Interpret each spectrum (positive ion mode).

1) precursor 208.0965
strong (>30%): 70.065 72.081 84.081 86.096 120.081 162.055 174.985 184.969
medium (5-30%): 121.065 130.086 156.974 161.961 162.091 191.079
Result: Ion formula C11H14NO3+; adduct and structure open. Retention 87 s.
Peak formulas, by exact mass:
- m/z 70.065 C4H8N+
- m/z 72.081 C4H10N+
- m/z 84.081 C5H10N+
- m/z 120.081 C8H10N+ (loss of C3H4O3)
- m/z 121.065 C8H9O+ (loss of C3H5NO2)
- m/z 162.055 C9H8NO2+ (loss of C2H6O)
- m/z 162.091 C10H12NO+ (loss of CH2O2)

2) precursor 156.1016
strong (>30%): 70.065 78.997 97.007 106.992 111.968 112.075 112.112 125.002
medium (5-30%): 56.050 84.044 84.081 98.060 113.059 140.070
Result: Ion formula C8H14NO2+; adduct and structure open. Retention 101 s.
Possible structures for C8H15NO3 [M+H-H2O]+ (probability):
- CC(=O)CC(C)NC(C)C(=O)O, p=0.05
- N-acetyl-l-leucine, CC(=O)NC(CC(C)C)C(=O)O, p=0.05
- something else, p=0.90
Peak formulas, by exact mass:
- m/z 56.050 C3H6N+
- m/z 70.065 C4H8N+ (loss of C4H6O2)
- m/z 84.044 C4H6NO+ (loss of C4H8O)
- m/z 84.081 C5H10N+ (loss of C3H4O2)
- m/z 98.060 C5H8NO+ (loss of C3H6O)
- m/z 112.075 C6H10NO+ (loss of C2H4O)
- m/z 112.112 C7H14N+ (loss of CO2)
- m/z 113.059 C6H9O2+ (loss of C2H5N)
- m/z 140.070 C7H10NO2+ (loss of CH4)

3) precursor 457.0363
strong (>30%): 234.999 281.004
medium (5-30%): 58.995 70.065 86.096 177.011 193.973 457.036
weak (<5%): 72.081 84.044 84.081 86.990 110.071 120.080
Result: C17H17N2O9S2+; most likely C17H16N2O9S2 as [M+H]+. No structure assigned. Retention 141 s.
Possible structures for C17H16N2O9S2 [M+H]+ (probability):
- O=C(O)C1CSC(c2nc3ccc(OC4OC(C(=O)O)C(O)C(O)C4O)cc3s2)=N1, p=0.30
- O=C(OC1OC(C(=O)O)C(O)C(O)C1O)C1CSC(c2nc3ccc(O)cc3s2)=N1 (in silico), p=0.09
- O=COC1OC(Oc2ccc3nc(C4=NC(C(=O)O)CS4)sc3c2)C(O)C(O)C1O, p=0.06
- something else, p=0.55
Peak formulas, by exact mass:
- m/z 58.995 C2H3S+
- m/z 70.065 C4H8N+
- m/z 72.081 C4H10N+
- m/z 177.011 C8H5N2OS+
- m/z 281.004 C11H9N2O3S2+
- m/z 457.036 C17H17N2O9S2+ (precursor)

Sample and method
Organism or sample type: Mus musculus
Acquired on: Q Exactive
Sample: setting: ileum; health: healthy; material: small intestine tissue; method: C8 reverse phase, positive mode, Q Exactive ddMS2; time: 89 days post infection; treatment: uninfected control; distance from anus: 15 cm
Dataset: Mice GIMap Small-Intestine Positive
